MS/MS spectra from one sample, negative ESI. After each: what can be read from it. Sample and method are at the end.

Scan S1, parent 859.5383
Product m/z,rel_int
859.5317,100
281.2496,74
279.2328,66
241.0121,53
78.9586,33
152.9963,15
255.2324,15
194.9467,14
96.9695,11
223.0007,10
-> Level 3: PI 18:1_18:2 | C45H81O13P | [M-H]-. Double-bond positions are not determined.
Annotated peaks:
859.5317 = C45H80O13P- precursor
281.2496 = C18H33O2-
279.2328 = C18H31O2-
255.2324 = C16H31O2-
241.0121 = C6H10O8P-
223.0007 = C6H8O7P-
152.9963 = C3H6O5P-
96.9695 = H2O4P-
78.9586 = O3P-

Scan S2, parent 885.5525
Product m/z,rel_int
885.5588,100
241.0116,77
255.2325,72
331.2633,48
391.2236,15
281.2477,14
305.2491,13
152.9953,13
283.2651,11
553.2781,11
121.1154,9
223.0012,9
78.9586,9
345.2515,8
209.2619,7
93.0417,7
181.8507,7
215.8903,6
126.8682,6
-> phosphatidylinositol; PI 16:0_22:4; C47H83O13P; [M-H]-. Chain lengths come from the fragments; sn-positions and double-bond positions are open.
Annotated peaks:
885.5588 = C47H82O13P- precursor
553.2781 = C25H46O11P-
331.2633 = C22H35O2-
305.2491 = C20H33O2-
283.2651 = C18H35O2-
281.2477 = C18H33O2-
255.2325 = C16H31O2-
241.0116 = C6H10O8P-
223.0012 = C6H8O7P-
152.9953 = C3H6O5P-
78.9586 = O3P-

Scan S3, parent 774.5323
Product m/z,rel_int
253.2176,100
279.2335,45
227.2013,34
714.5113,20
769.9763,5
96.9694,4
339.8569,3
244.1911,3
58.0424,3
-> Fragments are those of a phosphatidylcholine. Mass fits PC 32:2, C40H76NO8P, as [M+HCOO]-. Only the total of carbons and double bonds is known.
Annotated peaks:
279.2335 = C18H31O2-
253.2176 = C16H29O2-
227.2013 = C14H27O2-
96.9694 = H2O4P-

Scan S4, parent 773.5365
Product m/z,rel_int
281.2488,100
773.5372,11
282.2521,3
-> Level 3: PG 18:1_18:1 | C42H79O10P | [M-H]-. Chain lengths come from the fragments; sn-positions and double-bond positions are open.
Annotated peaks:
773.5372 = C42H78O10P- precursor
281.2488 = C18H33O2-

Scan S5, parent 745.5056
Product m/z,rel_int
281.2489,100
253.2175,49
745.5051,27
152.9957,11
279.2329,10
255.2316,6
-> Head-group and chain ions give phosphatidylglycerol (or its isomer BMP): PG 16:1_18:1, C40H75O10P, [M-H]-. Chain lengths come from the fragments; sn-positions and double-bond positions are open.
Annotated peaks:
745.5051 = C40H74O10P- precursor
281.2489 = C18H33O2-
279.2329 = C18H31O2-
253.2175 = C16H29O2-
152.9957 = C3H6O5P-

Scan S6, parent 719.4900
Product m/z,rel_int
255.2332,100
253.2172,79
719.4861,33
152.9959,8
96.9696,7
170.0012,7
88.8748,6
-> Fragments are those of a phosphatidylglycerol (or its isomer BMP). Mass fits PG 16:0_16:1, C38H73O10P, as [M-H]-. Chain lengths come from the fragments; sn-positions and double-bond positions are open.
Annotated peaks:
719.4861 = C38H72O10P- precursor
255.2332 = C16H31O2-
253.2172 = C16H29O2-
152.9959 = C3H6O5P-
96.9696 = H2O4P-

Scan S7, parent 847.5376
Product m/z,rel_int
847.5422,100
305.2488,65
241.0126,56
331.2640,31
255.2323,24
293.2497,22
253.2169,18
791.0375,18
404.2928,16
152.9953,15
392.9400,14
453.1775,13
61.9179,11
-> Level 3: PI 16:0_19:2 | C44H81O13P | [M-H]-.
Annotated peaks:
847.5422 = C44H80O13P- precursor
404.2928 = C25H40O4-•
331.2640 = C22H35O2-
305.2488 = C20H33O2-
293.2497 = C19H33O2-
255.2323 = C16H31O2-
253.2169 = C16H29O2-
241.0126 = C6H10O8P-
152.9953 = C3H6O5P-

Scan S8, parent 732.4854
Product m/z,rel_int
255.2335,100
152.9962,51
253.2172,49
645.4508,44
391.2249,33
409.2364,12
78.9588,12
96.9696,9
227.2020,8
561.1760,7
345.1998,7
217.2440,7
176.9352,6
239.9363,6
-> [M-H]- of PS 16:0_16:1, C38H72NO10P (rule-based lipid annotation).
Annotated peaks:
645.4508 = C35H66O8P- (loss of C3H5NO2)
409.2364 = C19H38O7P-
391.2249 = C19H36O6P-
255.2335 = C16H31O2-
253.2172 = C16H29O2-
227.2020 = C14H27O2-
152.9962 = C3H6O5P-
96.9696 = H2O4P-
78.9588 = O3P-

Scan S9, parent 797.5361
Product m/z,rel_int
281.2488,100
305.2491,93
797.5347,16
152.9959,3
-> Head-group and chain ions give phosphatidylglycerol (or its isomer BMP): PG 18:1_20:3, C44H79O10P, [M-H]-.
Annotated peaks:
797.5347 = C44H78O10P- precursor
305.2491 = C20H33O2-
281.2488 = C18H33O2-

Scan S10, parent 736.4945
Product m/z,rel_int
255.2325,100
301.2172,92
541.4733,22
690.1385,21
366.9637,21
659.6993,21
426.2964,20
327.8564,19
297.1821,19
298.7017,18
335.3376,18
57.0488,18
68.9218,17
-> [M-H]- of PE 36:5, C41H72NO8P.
Annotated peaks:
301.2172 = C20H29O2-
255.2325 = C16H31O2-

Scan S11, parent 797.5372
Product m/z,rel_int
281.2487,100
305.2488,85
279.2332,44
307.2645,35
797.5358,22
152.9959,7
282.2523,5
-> Level 3: PG 38:4 | C44H79O10P | [M-H]-.
Annotated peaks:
797.5358 = C44H78O10P- precursor
307.2645 = C20H35O2-
305.2488 = C20H33O2-
281.2487 = C18H33O2-
279.2332 = C18H31O2-
152.9959 = C3H6O5P-

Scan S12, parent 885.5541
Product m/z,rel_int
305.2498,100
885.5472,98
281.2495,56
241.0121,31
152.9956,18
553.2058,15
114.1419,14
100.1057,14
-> Fragments are those of a phosphatidylinositol. Mass fits PI 18:1_20:3, C47H83O13P, as [M-H]-. Double-bond positions are not determined.
Annotated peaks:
885.5472 = C47H82O13P- precursor
553.2058 = C23H38O13P-
305.2498 = C20H33O2-
281.2495 = C18H33O2-
241.0121 = C6H10O8P-
152.9956 = C3H6O5P-

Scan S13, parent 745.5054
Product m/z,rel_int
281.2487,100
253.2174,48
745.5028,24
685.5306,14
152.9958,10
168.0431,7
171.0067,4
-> [M-H]- of PG 16:1_18:1, C40H75O10P (rule-based lipid annotation). Chain lengths come from the fragments; sn-positions and double-bond positions are open.
Annotated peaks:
745.5028 = C40H74O10P- precursor
281.2487 = C18H33O2-
253.2174 = C16H29O2-
171.0067 = C3H8O6P-
152.9958 = C3H6O5P-

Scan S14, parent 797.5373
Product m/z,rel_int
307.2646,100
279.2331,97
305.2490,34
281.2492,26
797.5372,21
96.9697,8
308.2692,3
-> [M-H]- of PG 18:2_20:2, C44H79O10P (rule-based lipid annotation).
Annotated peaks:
797.5372 = C44H78O10P- precursor
307.2646 = C20H35O2-
305.2490 = C20H33O2-
281.2492 = C18H33O2-
279.2331 = C18H31O2-
96.9697 = H2O4P-

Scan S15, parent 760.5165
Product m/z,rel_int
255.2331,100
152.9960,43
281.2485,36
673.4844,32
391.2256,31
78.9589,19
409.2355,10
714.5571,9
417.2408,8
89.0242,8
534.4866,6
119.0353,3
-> PS 16:0_18:1, C40H76NO10P, [M-H]-; phosphatidylserine by its class-specific fragments.
Annotated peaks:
417.2408 = C21H38O6P-
409.2355 = C19H38O7P-
391.2256 = C19H36O6P-
281.2485 = C18H33O2-
255.2331 = C16H31O2-
152.9960 = C3H6O5P-
89.0242 = C3H5O3-
78.9589 = O3P-

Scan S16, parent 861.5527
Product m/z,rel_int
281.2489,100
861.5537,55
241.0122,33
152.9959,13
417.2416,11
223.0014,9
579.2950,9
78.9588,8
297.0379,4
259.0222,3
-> Level 3: PI 18:1_18:1 | C45H83O13P | [M-H]-. Double-bond positions are not determined.
Annotated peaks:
861.5537 = C45H82O13P- precursor
579.2950 = C27H48O11P-
417.2416 = C21H38O6P-
281.2489 = C18H33O2-
241.0122 = C6H10O8P-
223.0014 = C6H8O7P-
152.9959 = C3H6O5P-
78.9588 = O3P-

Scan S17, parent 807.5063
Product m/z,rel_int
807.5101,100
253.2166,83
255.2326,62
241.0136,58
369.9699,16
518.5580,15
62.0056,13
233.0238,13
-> [M-H]- of PI 16:0_16:1, C41H77O13P (rule-based lipid annotation). Chain lengths come from the fragments; sn-positions and double-bond positions are open.
Annotated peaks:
807.5101 = C41H76O13P- precursor
255.2326 = C16H31O2-
253.2166 = C16H29O2-

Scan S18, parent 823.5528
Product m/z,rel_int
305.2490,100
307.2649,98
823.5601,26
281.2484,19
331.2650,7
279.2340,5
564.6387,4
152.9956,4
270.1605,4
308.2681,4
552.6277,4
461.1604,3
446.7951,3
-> PG 20:2_20:3, C46H81O10P, [M-H]-; phosphatidylglycerol (or its isomer BMP) by its class-specific fragments. Chain lengths come from the fragments; sn-positions and double-bond positions are open.
Annotated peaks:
331.2650 = C22H35O2-
307.2649 = C20H35O2-
305.2490 = C20H33O2-
281.2484 = C18H33O2-
279.2340 = C18H31O2-
152.9956 = C3H6O5P-

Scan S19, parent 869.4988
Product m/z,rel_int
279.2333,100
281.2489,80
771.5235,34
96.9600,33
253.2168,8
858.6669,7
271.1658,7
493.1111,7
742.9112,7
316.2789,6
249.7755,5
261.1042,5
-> [M+Cl]- of PI 34:2, C43H79O13P. This ion alone may not settle the call.
Annotated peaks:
281.2489 = C18H33O2-
279.2333 = C18H31O2-
253.2168 = C16H29O2-

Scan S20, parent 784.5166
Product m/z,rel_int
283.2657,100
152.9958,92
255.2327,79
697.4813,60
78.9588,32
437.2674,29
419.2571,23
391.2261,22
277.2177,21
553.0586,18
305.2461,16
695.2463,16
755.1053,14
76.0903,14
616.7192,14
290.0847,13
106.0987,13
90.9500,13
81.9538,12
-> Head-group and chain ions give phosphatidylserine: PS 18:0_18:3, C42H76NO10P, [M-H]-. Chain lengths come from the fragments; sn-positions and double-bond positions are open.
Annotated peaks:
697.4813 = C39H70O8P- (loss of C3H5NO2)
437.2674 = C21H42O7P-
419.2571 = C21H40O6P-
391.2261 = C19H36O6P-
277.2177 = C18H29O2-
255.2327 = C16H31O2-
152.9958 = C3H6O5P-
78.9588 = O3P-

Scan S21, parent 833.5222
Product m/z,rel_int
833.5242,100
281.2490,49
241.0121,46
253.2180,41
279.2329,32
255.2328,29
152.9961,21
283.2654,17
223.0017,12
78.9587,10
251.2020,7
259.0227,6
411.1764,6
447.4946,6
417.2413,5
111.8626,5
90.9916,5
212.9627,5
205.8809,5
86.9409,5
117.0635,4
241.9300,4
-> [M-H]- of PI 34:2, C43H79O13P (rule-based lipid annotation).
Annotated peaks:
833.5242 = C43H78O13P- precursor
447.4946 = C32H63-
417.2413 = C21H38O6P-
283.2654 = C18H35O2-
281.2490 = C18H33O2-
279.2329 = C18H31O2-
259.0227 = C6H12O9P-
255.2328 = C16H31O2-
253.2180 = C16H29O2-
251.2020 = C16H27O2-
241.0121 = C6H10O8P-
223.0017 = C6H8O7P-
152.9961 = C3H6O5P-
78.9587 = O3P-

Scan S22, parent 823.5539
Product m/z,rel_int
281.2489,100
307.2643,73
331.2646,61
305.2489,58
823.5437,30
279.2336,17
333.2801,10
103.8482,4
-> C46H80O10P-; most likely C46H81O10P as [M-H]-. No structure assigned. Likely class: Glycerophospholipids.
Annotated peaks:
823.5437 = C46H80O10P- precursor
333.2801 = C22H37O2-
331.2646 = C22H35O2-
307.2643 = C20H35O2-
305.2489 = C20H33O2-
281.2489 = C18H33O2-
279.2336 = C18H31O2-

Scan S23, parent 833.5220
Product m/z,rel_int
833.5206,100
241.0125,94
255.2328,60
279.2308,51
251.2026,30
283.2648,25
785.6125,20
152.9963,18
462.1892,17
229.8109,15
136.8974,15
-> Lipid: PI 16:2_18:0 (C43H79O13P, [M-H]-).
Annotated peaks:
833.5206 = C43H78O13P- precursor
283.2648 = C18H35O2-
255.2328 = C16H31O2-
251.2026 = C16H27O2-
241.0125 = C6H10O8P-
152.9963 = C3H6O5P-

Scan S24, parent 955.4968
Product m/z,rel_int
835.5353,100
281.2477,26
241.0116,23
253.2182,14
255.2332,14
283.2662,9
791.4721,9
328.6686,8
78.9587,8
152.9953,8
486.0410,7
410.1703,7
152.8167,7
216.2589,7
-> Unassigned.

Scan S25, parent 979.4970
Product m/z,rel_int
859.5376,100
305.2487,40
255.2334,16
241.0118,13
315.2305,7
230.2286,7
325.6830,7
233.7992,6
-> Unassigned.

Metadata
Species: Homo sapiens
Mass spectrometer: Thermo Q Exactive Orbitrap
Sample: material: LNCaP AI cells; extract: butanol-methanol (1:1); strain: LNCaP AI; method: negative polarity, reversed-phase C18; chromatography: Reversed phase; Acquity CSH C18 (100 x 2.1mm, 1.7um)
Title: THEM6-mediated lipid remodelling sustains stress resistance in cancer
